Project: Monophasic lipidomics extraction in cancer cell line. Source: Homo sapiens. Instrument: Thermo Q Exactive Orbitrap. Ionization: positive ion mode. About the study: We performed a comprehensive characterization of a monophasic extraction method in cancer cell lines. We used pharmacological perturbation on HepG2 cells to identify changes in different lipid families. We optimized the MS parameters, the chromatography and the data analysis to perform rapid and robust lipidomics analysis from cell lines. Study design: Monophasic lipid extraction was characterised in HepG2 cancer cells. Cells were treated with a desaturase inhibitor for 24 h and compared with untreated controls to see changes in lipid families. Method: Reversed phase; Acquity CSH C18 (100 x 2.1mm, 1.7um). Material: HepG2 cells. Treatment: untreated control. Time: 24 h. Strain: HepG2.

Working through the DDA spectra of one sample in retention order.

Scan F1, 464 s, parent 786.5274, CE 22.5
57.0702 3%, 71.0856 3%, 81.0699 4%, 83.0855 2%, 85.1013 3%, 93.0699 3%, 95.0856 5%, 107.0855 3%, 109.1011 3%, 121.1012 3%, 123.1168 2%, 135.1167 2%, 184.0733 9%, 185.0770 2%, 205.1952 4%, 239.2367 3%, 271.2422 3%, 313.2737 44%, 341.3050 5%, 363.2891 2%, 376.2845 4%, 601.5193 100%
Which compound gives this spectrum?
Lipid: PS 36:3 (C42H76NO10P, [M+H]+).
Peak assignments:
- 601.5193 C39H69O4+
- 341.3050 C21H41O3+
- 313.2737 C19H37O3+
- 95.0856 C7H11+

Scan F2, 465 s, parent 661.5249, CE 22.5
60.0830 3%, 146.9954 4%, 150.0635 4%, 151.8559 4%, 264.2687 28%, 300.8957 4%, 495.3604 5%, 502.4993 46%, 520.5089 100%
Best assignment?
[M+H]+ of PE-Cer 34:1;O2, C36H73N2O6P.
Peak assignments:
- 520.5089 C34H66NO2+
- 502.4993 C34H64NO+
- 264.2687 C18H34N+

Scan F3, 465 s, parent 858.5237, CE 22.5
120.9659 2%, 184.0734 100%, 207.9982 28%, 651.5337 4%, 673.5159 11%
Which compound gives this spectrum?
The ion is C46H78NNaO10P+. Likely class: Glycerophospholipids.
Peak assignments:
- 207.9982 C3H8NNaO6P+

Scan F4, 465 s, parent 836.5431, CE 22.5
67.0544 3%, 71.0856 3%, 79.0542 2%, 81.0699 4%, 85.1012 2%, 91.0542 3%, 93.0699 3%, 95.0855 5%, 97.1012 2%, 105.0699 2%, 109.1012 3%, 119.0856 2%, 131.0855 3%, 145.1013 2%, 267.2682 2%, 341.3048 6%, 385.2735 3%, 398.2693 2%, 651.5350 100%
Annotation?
[M+H]+ of PS 40:6, C46H78NO10P (rule-based lipid annotation).
Peak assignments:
- 341.3048 C21H41O3+
- 95.0855 C7H11+

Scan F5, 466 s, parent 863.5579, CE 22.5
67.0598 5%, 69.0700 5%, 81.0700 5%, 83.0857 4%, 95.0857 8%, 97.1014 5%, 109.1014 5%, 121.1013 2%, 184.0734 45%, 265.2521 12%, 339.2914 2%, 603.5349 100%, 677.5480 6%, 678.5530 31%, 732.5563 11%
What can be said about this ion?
No confident match or formula.

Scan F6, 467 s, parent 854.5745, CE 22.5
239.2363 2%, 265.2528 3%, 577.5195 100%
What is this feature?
Level 3: PI 34:1 | C43H81O13P | [M+NH4]+.
Peak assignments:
- 577.5195 C37H69O4+

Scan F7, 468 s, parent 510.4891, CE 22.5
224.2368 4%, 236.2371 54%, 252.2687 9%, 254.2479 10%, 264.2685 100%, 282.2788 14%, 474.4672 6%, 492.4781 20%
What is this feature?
[M+H]+ of Cer 32:1;O2, C32H63NO3 (rule-based lipid annotation).
Peak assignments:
- 492.4781 C32H62NO2+ (H2O lost)
- 474.4672 C32H60NO+ (2 H2O lost)
- 282.2788 C18H36NO+
- 264.2685 C18H34N+
- 254.2479 C16H32NO+
- 252.2687 C17H34N+
- 236.2371 C16H30N+
- 224.2368 C15H30N+

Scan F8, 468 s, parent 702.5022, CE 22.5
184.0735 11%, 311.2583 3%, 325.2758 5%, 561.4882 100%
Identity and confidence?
The ion is C38H73NO8P+. Likely class: Glycerophospholipids.
Peak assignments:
- 561.4882 C36H65O4+
- 184.0735 C5H15NO4P+

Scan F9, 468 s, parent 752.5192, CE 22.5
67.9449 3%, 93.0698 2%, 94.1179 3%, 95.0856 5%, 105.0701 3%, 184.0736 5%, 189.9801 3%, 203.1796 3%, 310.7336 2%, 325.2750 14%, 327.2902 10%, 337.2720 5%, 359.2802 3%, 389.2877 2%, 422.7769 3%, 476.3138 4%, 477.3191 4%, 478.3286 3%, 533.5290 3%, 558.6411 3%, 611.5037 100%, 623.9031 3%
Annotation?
PE 37:5, C42H74NO8P, [M+H]+; phosphatidylethanolamine by its class-specific fragments.
Peak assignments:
- 611.5037 C40H67O4+
- 476.3138 C24H47NO6P+
- 337.2720 C21H37O3+
- 327.2902 C20H39O3+
- 325.2750 C20H37O3+
- 95.0856 C7H11+

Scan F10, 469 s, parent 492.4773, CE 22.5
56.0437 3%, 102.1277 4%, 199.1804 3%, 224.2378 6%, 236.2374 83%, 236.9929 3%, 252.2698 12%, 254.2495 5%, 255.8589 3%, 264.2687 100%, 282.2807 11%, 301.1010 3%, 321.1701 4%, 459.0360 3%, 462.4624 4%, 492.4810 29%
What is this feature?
The ion is C32H62NO2+. Likely class: Sphingolipids.
Peak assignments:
- 492.4810 C32H62NO2+ (precursor)
- 282.2807 C18H36NO+
- 264.2687 C18H34N+
- 252.2698 C17H34N+
- 236.2374 C16H30N+
- 224.2378 C15H30N+

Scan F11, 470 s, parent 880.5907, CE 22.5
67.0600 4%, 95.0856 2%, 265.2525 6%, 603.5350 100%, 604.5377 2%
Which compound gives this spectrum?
Level 3: PI 36:2 | C45H83O13P | [M+NH4]+.
Peak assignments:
- 603.5350 C39H71O4+
- 265.2525 C18H33O+

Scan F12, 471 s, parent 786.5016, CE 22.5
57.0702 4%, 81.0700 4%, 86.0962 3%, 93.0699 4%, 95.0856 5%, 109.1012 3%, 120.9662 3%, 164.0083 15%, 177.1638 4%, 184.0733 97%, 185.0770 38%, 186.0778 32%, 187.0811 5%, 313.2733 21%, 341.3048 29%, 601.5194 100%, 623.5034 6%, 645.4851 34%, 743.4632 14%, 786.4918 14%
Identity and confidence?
The ion is C43H74NNaO8P+. Likely class: Glycerophospholipids. Another ion of the same compound would help confirm this.
Peak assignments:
- 743.4632 C41H69NaO8P+ (C2H5N lost)
- 645.4851 C41H66NaO4+
- 341.3048 C21H41O3+
- 313.2733 C19H37O3+
- 177.1638 C13H21+
- 164.0083 C2H8NNaO4P+
- 95.0856 C7H11+
- 93.0699 C7H9+
- 57.0702 C4H9+

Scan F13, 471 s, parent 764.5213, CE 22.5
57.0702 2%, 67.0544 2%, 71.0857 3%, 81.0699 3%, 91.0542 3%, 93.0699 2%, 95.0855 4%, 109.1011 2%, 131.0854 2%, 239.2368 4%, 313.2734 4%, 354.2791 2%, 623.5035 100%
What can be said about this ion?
Fragments are those of a phosphatidylethanolamine. Mass fits PE 38:6, C43H74NO8P, as [M+H]+.
Peak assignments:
- 623.5035 C41H67O4+

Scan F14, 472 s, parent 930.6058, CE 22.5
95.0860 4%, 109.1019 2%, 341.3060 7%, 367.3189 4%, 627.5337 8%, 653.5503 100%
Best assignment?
Level 3: PI 40:5 | C49H85O13P | [M+NH4]+.
Peak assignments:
- 627.5337 C41H71O4+
- 367.3189 C23H43O3+
- 341.3060 C21H41O3+

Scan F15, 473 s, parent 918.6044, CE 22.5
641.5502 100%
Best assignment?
PI 39:4, C48H85O13P, [M+NH4]+; phosphatidylinositol by its class-specific fragments.
Peak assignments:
- 641.5502 C42H73O4+

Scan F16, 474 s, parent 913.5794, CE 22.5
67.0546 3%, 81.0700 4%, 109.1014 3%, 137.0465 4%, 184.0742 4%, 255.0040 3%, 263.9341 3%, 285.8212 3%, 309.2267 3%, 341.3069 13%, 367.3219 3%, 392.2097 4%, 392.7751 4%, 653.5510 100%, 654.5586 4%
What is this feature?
[M+H]+ of PI 40:5, C49H85O13P.
Peak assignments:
- 341.3069 C21H41O3+
- 81.0700 C6H9+

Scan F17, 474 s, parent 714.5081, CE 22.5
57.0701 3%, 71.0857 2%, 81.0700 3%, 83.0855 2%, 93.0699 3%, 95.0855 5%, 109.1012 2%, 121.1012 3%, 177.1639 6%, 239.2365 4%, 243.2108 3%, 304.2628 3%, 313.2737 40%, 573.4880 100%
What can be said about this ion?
[M+H]+ of PE 34:3, C39H72NO8P (rule-based lipid annotation).
Peak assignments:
- 573.4880 C37H65O4+
- 313.2737 C19H37O3+
- 177.1639 C13H21+
- 95.0855 C7H11+

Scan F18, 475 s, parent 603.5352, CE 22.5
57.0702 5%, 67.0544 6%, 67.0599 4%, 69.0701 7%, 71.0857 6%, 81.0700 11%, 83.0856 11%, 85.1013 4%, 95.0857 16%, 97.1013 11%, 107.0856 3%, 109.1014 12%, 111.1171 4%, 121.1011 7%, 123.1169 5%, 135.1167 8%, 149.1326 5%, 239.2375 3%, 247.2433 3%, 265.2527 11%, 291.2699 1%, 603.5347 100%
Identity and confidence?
The ion is C39H71O4+. Likely class: Glycerolipids.
Peak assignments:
- 603.5347 C39H71O4+ (precursor)
- 291.2699 C20H35O+
- 265.2527 C18H33O+
- 247.2433 C18H31+
- 239.2375 C16H31O+
- 149.1326 C11H17+
- 135.1167 C10H15+
- 123.1169 C9H15+
- 121.1011 C9H13+
- 111.1171 C8H15+
- 109.1014 C8H13+
- 107.0856 C8H11+
- 97.1013 C7H13+
- 95.0857 C7H11+
- 85.1013 C6H13+
- 83.0856 C6H11+
- 81.0700 C6H9+
- 71.0857 C5H11+
- 69.0701 C5H9+
- 67.0544 C5H7+
- 57.0702 C4H9+

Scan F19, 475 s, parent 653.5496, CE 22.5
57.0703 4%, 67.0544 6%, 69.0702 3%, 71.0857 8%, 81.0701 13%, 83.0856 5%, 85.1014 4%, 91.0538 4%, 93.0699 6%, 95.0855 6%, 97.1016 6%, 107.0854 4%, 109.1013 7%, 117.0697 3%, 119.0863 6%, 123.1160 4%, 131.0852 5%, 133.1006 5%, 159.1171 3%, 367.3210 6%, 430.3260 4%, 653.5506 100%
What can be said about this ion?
The ion is C43H73O4+. Likely class: Glycerolipids.
Peak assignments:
- 653.5506 C43H73O4+ (precursor)
- 367.3210 C23H43O3+
- 159.1171 C12H15+
- 133.1006 C10H13+
- 131.0852 C10H11+
- 123.1160 C9H15+
- 119.0863 C9H11+
- 117.0697 C9H9+
- 109.1013 C8H13+
- 107.0854 C8H11+
- 97.1016 C7H13+
- 95.0855 C7H11+
- 93.0699 C7H9+
- 91.0538 C7H7+
- 85.1014 C6H13+
- 83.0856 C6H11+
- 81.0701 C6H9+
- 71.0857 C5H11+
- 69.0702 C5H9+
- 67.0544 C5H7+
- 57.0703 C4H9+

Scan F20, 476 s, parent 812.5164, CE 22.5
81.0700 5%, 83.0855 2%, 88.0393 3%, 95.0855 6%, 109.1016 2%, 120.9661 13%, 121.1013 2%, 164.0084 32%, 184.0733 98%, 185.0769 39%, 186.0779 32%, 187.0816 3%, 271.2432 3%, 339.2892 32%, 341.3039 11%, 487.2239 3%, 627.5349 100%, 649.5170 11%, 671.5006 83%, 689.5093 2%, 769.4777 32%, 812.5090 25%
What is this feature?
The ion is C45H76NNaO8P+. Another ion of the same compound would help confirm this.
Peak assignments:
- 769.4777 C43H71NaO8P+ (C2H5N lost)
- 671.5006 C43H68NaO4+
- 341.3039 C21H41O3+
- 164.0084 C2H8NNaO4P+
- 95.0855 C7H11+
- 81.0700 C6H9+
